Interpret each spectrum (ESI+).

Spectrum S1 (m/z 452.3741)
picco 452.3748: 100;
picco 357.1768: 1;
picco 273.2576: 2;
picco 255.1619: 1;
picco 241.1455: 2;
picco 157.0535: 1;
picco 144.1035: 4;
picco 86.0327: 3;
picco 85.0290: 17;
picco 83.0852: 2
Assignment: CAR 20:2, C27H49NO4, [M+H]+; acylcarnitine by its class-specific fragments. The chain is known only by its carbons and double bonds. Retention 540 s.
Fragment ions: m/z 83.0852 C6H11+; m/z 85.0290 C4H5O2+; m/z 144.1035 C7H14NO2+; m/z 241.1455 C13H21O4+; m/z 273.2576 C20H33+ (C7H17NO4 lost); m/z 452.3748 C27H50NO4+ (precursor)

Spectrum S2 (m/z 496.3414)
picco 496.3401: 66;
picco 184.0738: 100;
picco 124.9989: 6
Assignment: Ion formula C24H51NO7P+; adduct and structure open. Likely class: Glycerophospholipids. Estimated probability 0.99. Retention 482 s.
Fragment ions: m/z 184.0738 C5H15NO4P+; m/z 496.3401 C24H51NO7P+ (precursor)

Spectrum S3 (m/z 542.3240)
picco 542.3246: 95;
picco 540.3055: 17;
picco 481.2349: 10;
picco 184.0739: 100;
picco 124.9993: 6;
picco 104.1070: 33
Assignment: LPC 20:5, C28H48NO7P, [M+H]+; lysophosphatidylcholine by its class-specific fragments. Retention 458 s.
Fragment ions: m/z 104.1070 C5H14NO+; m/z 184.0739 C5H15NO4P+; m/z 542.3246 C28H49NO7P+ (precursor)

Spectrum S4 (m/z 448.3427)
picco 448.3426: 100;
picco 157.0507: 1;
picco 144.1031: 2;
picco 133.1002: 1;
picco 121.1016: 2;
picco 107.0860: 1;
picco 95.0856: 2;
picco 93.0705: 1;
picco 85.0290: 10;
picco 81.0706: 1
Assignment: Level 3: C27H45NO4 | [M+H]+ | CAR 20:4 or isomer. The chain is known only by its carbons and double bonds. Class: acylcarnitine. Retention 496 s.
Fragment ions: m/z 81.0706 C6H9+; m/z 85.0290 C4H5O2+; m/z 93.0705 C7H9+; m/z 95.0856 C7H11+; m/z 107.0860 C8H11+; m/z 121.1016 C9H13+; m/z 144.1031 C7H14NO2+; m/z 157.0507 C7H9O4+; m/z 448.3426 C27H46NO4+ (precursor)

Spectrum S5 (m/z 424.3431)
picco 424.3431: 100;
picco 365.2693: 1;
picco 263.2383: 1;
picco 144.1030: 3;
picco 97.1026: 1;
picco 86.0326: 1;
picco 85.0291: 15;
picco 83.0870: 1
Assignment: Ion formula C25H46NO4+; adduct and structure open. Likely class: Fatty Acyls. Estimated probability 1.00. Retention 493 s.
Fragment ions: m/z 85.0291 C4H5O2+; m/z 97.1026 C7H13+; m/z 144.1030 C7H14NO2+; m/z 263.2383 C18H31O+ (C7H15NO3 lost); m/z 365.2693 C22H37O4+ (C3H9N lost); m/z 424.3431 C25H46NO4+ (precursor)

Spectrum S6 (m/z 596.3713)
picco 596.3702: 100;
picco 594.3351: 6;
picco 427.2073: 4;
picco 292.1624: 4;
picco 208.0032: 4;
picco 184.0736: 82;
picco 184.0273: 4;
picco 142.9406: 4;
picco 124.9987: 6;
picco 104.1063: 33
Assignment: Level 3: LPC 24:6 | C32H54NO7P | [M+H]+. Retention 510 s.
Fragment ions: m/z 184.0736 C5H15NO4P+; m/z 596.3702 C32H55NO7P+ (precursor)

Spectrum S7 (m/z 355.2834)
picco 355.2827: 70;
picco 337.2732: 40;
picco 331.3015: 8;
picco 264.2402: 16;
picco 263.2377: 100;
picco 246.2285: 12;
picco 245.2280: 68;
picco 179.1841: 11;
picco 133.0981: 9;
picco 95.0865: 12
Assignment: [M+H]+ of MG 18:2, C21H38O4; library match, given at the level the spectrum supports. Class: monoacylglycerol. Retention 577 s.
Fragment ions: m/z 95.0865 C7H11+; m/z 245.2280 C18H29+ (C3H10O4 lost); m/z 263.2377 C18H31O+ (C3H8O3 lost); m/z 355.2827 C21H39O4+ (precursor)

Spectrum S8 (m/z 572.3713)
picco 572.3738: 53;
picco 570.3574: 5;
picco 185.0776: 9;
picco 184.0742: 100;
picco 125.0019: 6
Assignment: Lipid: LPC 22:4 (C30H54NO7P, [M+H]+). Retention 508 s.
Fragment ions: m/z 184.0742 C5H15NO4P+; m/z 572.3738 C30H55NO7P+ (precursor)

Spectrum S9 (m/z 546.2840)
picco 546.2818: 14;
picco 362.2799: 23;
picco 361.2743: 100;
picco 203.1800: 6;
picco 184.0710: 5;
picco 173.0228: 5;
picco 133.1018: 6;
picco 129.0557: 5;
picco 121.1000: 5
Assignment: Ion formula C26H45NO9P+; adduct and structure open. Likely class: Glycerophospholipids. Estimated probability 0.99. Retention 466 s.
Fragment ions: m/z 129.0557 C6H9O3+; m/z 133.1018 C10H13+; m/z 203.1800 C15H23+; m/z 361.2743 C23H37O3+ (C3H8NO6P lost); m/z 546.2818 C26H45NO9P+ (precursor)

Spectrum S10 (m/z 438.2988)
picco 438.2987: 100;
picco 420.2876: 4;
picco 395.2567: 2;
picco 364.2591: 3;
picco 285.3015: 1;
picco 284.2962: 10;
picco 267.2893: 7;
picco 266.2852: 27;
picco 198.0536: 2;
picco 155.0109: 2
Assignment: Level 3: C21H44NO6P | [M+H]+ | LPE O-16:1 or isomer. Class: ether lysophosphatidylethanolamine. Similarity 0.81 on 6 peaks. Retention 503 s.
Fragment ions: m/z 155.0109 C3H8O5P+; m/z 198.0536 C5H13NO5P+; m/z 266.2852 C18H36N+ (C3H9O6P lost); m/z 284.2962 C18H38NO+ (C3H7O5P lost); m/z 420.2876 C21H43NO5P+ (H2O lost); m/z 438.2987 C21H45NO6P+ (precursor)

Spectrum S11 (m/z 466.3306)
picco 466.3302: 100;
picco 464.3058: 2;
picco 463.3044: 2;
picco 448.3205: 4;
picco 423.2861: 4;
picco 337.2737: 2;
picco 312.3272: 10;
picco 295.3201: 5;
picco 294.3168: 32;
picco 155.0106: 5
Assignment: Ion C23H49NO6P+, likely [M+H]+ of C23H48NO6P; structure open. Likely class: Glycerophospholipids. Estimated probability 0.95. Retention 551 s.
Ranked candidates for C23H48NO6P [M+H]+: CCCCCCCCC=CCCCCCCCCNCCOP(=O)(O)OCC(O)CO (in silico) (9%); not listed (91%)
Fragment ions: m/z 155.0106 C3H8O5P+; m/z 294.3168 C20H40N+ (C3H9O6P lost); m/z 312.3272 C20H42NO+ (C3H7O5P lost); m/z 337.2737 C21H37O3+ (C2H12NO3P lost); m/z 448.3205 C23H47NO5P+ (H2O lost); m/z 466.3302 C23H49NO6P+ (precursor)

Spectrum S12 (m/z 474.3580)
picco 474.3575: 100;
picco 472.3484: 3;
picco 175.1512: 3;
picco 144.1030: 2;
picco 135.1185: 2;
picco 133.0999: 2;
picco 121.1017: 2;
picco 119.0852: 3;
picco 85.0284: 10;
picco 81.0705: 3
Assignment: Ion formula C29H48NO4+; adduct and structure open. Estimated probability 0.98. Retention 507 s.
Fragment ions: m/z 81.0705 C6H9+; m/z 85.0284 C4H5O2+; m/z 119.0852 C9H11+; m/z 121.1017 C9H13+; m/z 135.1185 C10H15+; m/z 144.1030 C7H14NO2+; m/z 474.3575 C29H48NO4+ (precursor)

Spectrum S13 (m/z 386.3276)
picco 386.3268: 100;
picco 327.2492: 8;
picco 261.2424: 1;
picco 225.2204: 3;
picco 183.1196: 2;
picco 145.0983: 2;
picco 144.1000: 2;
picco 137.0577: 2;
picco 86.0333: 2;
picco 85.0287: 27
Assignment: Ion formula C22H44NO4+; adduct and structure open. Likely class: Fatty Acyls. Estimated probability 0.90. Retention 489 s.
Fragment ions: m/z 85.0287 C4H5O2+; m/z 261.2424 C15H33O3+ (C7H11NO lost); m/z 386.3268 C22H44NO4+ (precursor)

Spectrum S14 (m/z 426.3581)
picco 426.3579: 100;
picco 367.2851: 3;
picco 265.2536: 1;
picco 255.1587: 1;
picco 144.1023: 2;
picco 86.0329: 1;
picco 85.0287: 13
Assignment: acylcarnitine; CAR 18:1; C25H47NO4; [M+H]+. Retention 525 s.
Fragment ions: m/z 85.0287 C4H5O2+; m/z 144.1023 C7H14NO2+; m/z 265.2536 C18H33O+ (C7H15NO3 lost); m/z 367.2851 C22H39O4+ (C3H9N lost); m/z 426.3579 C25H48NO4+ (precursor)

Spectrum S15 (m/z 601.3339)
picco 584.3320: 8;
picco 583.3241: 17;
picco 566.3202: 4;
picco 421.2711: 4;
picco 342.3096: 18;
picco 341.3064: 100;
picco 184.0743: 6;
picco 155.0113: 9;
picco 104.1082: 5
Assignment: Lipid LPI 18:0 (C27H53O12P, [M+H]+); chains and positions are not fixed. Estimated probability 0.92. Retention 545 s.
Fragment ions: m/z 155.0113 C3H8O5P+; m/z 341.3064 C21H41O3+; m/z 421.2711 C21H42O6P+ (C6H12O6 lost); m/z 583.3241 C27H52O11P+ (H2O lost)

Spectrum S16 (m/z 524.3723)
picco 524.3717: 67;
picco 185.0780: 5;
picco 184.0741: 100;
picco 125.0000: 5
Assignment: Ion formula C26H55NO7P+; adduct and structure open. Likely class: Glycerophospholipids. Estimated probability 1.00. Retention 534 s.
Fragment ions: m/z 125.0000 C2H6O4P+; m/z 184.0741 C5H15NO4P+; m/z 524.3717 C26H55NO7P+ (precursor)

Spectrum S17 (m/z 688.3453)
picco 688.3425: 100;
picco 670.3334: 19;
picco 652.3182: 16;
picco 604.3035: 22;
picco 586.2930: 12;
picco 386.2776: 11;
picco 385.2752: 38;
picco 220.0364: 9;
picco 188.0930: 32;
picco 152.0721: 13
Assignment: Ion C34H45F3N7O5+; neutral C34H44F3N7O5, RDBE 15; structure open. Retention 465 s.
Fragment ions: m/z 652.3182 C34H42F2N6O5+•; m/z 670.3334 C34H43F3N7O4+ (H2O lost); m/z 688.3425 C34H45F3N7O5+ (precursor)

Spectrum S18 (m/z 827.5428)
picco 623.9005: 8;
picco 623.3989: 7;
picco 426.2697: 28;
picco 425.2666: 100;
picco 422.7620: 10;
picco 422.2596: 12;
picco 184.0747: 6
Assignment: Ion formula C50H76NaO8+; adduct and structure open. Estimated probability 0.92. Retention 570 s.
Fragment ions: m/z 422.2596 C29H35NaO+•; m/z 425.2666 C25H38NaO4+; m/z 623.3989 C38H55O7+

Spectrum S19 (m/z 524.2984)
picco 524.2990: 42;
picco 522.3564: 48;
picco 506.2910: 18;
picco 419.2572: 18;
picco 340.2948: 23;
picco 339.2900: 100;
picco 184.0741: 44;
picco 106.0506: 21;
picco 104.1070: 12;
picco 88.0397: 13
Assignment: Ion C24H47NO9P+, likely [M+H]+ of C24H46NO9P; structure open. Likely class: Glycerophospholipids. Estimated probability 0.99. Retention 502 s.
Fragment ions: m/z 88.0397 C3H6NO2+; m/z 104.1070 C5H14NO+; m/z 106.0506 C3H8NO3+; m/z 184.0741 C5H15NO4P+; m/z 339.2900 C21H39O3+ (C3H8NO6P lost); m/z 419.2572 C21H40O6P+ (C3H7NO3 lost); m/z 506.2910 C24H45NO8P+ (H2O lost); m/z 524.2990 C24H47NO9P+ (precursor)

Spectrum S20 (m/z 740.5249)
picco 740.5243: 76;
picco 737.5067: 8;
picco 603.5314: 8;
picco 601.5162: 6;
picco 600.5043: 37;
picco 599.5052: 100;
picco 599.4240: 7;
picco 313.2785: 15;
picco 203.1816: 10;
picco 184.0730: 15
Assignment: Ion formula C41H75NO8P+; adduct and structure open. Likely class: Glycerophospholipids. Estimated probability 1.00. Retention 633 s.
Fragment ions: m/z 184.0730 C9H12O4+•; m/z 313.2785 C22H35N+•; m/z 599.5052 C39H67O4+ (C2H8NO4P lost); m/z 600.5043 C38H66NO4+ (C3H9O4P lost); m/z 740.5243 C41H75NO8P+ (precursor)

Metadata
Instrument: maXis
Run type: pooled QC
Title: CalTech murine model autism study
